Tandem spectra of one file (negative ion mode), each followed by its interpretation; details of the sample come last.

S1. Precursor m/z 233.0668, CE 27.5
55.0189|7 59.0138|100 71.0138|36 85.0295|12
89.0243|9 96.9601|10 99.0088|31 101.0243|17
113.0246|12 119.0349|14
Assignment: Ion C9H13O7-, likely [M-H]- of C9H14O7; structure open.
Assigned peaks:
- 55.0189 C3H3O- (C6H10O6 lost)
- 59.0138 C2H3O2- (C7H10O5 lost)
- 71.0138 C3H3O2- (C6H10O5 lost)
- 85.0295 C4H5O2- (C5H8O5 lost)
- 89.0243 C3H5O3- (C6H8O4 lost)
- 99.0088 C4H3O3- (C5H10O4 lost)
- 101.0243 C4H5O3- (C5H8O4 lost)
- 113.0246 C5H5O3- (C4H8O4 lost)
- 119.0349 C4H7O4- (C5H6O3 lost)

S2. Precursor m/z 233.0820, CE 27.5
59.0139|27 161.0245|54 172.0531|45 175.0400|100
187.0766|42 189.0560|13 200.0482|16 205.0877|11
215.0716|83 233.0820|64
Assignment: Ion formula C13H13O4-; adduct and structure open.
Assigned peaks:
- 59.0139 C2H3O2- (C11H10O2 lost)
- 161.0245 C9H5O3- (C4H8O lost)
- 172.0531 C11H8O2-•
- 175.0400 C10H7O3- (C3H6O lost)
- 187.0766 C12H11O2- (CH2O2 lost)
- 189.0560 C11H9O3- (C2H4O lost)
- 200.0482 C12H8O3-•
- 205.0877 C12H13O3- (CO lost)
- 215.0716 C13H11O3- (H2O lost)
- 233.0820 C13H13O4- (precursor)

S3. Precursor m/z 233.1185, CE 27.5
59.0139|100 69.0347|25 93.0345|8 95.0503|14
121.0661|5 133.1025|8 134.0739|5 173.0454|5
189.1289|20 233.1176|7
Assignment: Ion C14H17O3-, likely [M-H]- of C14H18O3; structure open.
Ranked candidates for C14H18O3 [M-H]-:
- 2-(dodec-11-en-2,4-diyn-1-yloxy)acetic acid, C=CCCCCCC#CC#CCOCC(=O)O 0.16
- Cancrolide A, C=CC=CC(C=CC=CC)C1CC(O)C(=O)O1 0.09
- CC=C1C(=O)C=CC1CC=CCCCC(=O)O 0.09
- not listed 0.66
Assigned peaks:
- 59.0139 C2H3O2- (C12H14O lost)
- 69.0347 C4H5O- (C10H12O2 lost)
- 93.0345 C6H5O- (C8H12O2 lost)
- 95.0503 C6H7O- (C8H10O2 lost)
- 121.0661 C8H9O- (C6H8O2 lost)
- 133.1025 C10H13- (C4H4O3 lost)
- 189.1289 C13H17O- (CO2 lost)
- 233.1176 C14H17O3- (precursor)

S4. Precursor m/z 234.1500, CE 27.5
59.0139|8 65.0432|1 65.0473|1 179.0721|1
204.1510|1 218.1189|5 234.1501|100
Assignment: Ion C14H20NO2-, likely [M-H]- of C14H21NO2; structure open.
Ranked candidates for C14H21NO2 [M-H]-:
- 2,6-ditert-butyl-4-nitrosophenol, CC(C)(C)c1cc(N=O)cc(C(C)(C)C)c1O 0.20
- not listed 0.80
Assigned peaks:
- 59.0139 C2H3O2- (C12H17N lost)
- 218.1189 C13H16NO2- (CH4 lost)
- 234.1501 C14H20NO2- (precursor)

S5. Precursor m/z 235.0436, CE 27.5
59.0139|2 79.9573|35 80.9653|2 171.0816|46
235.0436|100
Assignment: Ion C12H11O3S-, likely [M-H]- of C12H12O3S; structure open. Class: Naphthalenes.
Ranked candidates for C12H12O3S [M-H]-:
- 2,3-dimethylnaphthalene-1-sulfonic acid, Cc1cc2ccccc2c(S(=O)(=O)O)c1C 0.13
- 1,8-dimethylnaphthalene-2-sulfonic acid, Cc1cccc2ccc(S(=O)(=O)O)c(C)c12 0.03
- not listed 0.84
Assigned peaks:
- 80.9653 HO3S- (C12H10 lost)
- 171.0816 C12H11O- (O2S lost)
- 235.0436 C12H11O3S- (precursor)

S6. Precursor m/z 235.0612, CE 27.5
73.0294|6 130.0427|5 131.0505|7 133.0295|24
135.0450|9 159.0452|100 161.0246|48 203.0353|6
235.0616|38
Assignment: Ion formula C12H11O5-; adduct and structure open.
Assigned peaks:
- 73.0294 C3H5O2- (C9H6O3 lost)
- 131.0505 C9H7O- (C3H4O4 lost)
- 133.0295 C8H5O2- (C4H6O3 lost)
- 135.0450 C8H7O2- (C4H4O3 lost)
- 159.0452 C10H7O2- (C2H4O3 lost)
- 161.0246 C9H5O3- (C3H6O2 lost)
- 203.0353 C11H7O4- (CH4O lost)
- 235.0616 C12H11O5- (precursor)

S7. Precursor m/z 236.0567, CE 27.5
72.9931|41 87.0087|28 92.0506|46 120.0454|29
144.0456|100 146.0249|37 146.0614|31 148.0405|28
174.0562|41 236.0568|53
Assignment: Ion formula C11H10NO5-; adduct and structure open.
Assigned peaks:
- 72.9931 C2HO3- (C9H9NO2 lost)
- 87.0087 C3H3O3- (C8H7NO2 lost)
- 92.0506 C6H6N- (C5H4O5 lost)
- 120.0454 C7H6NO- (C4H4O4 lost)
- 144.0456 C9H6NO- (C2H4O4 lost)
- 146.0614 C9H8NO- (C2H2O4 lost)
- 148.0405 C8H6NO2- (C3H4O3 lost)
- 174.0562 C10H8NO2- (CH2O3 lost)
- 236.0568 C11H10NO5- (precursor)

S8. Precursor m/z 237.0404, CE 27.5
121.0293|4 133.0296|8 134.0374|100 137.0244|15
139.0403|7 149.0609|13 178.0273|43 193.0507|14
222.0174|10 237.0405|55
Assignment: Ion C11H9O6-, likely [M-H]- of C11H10O6; structure open. Class: Cinnamic acids and derivatives.
Ranked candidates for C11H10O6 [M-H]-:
- 5-[(E)-2-carboxyethenyl]-2-hydroxy-3-methoxybenzoic acid, COc1cc(C=CC(=O)O)cc(C(=O)O)c1O 0.30
- 2-[(4-hydroxy-3-methoxyphenyl)methylidene]propanedioic acid, COc1cc(C=C(C(=O)O)C(=O)O)ccc1O 0.08
- 2-[(3-hydroxy-4-methoxyphenyl)methylidene]propanedioic acid, COc1ccc(C=C(C(=O)O)C(=O)O)cc1O 0.03
- not listed 0.59
Assigned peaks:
- 133.0296 C8H5O2- (C3H4O4 lost)
- 134.0374 C8H6O2-•
- 137.0244 C7H5O3- (C4H4O3 lost)
- 139.0403 C7H7O3- (C4H2O3 lost)
- 149.0609 C9H9O2- (C2O4 lost)
- 178.0273 C9H6O4-•
- 193.0507 C10H9O4- (CO2 lost)
- 222.0174 C10H6O6-•
- 237.0405 C11H9O6- (precursor)

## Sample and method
Organism listed for the study: Alsophila spinulosa
Mass spectrometer: Q Exactive
Data set: Reference metabolome of Alsophila spinulosa, several tissues, redundant spectra removed
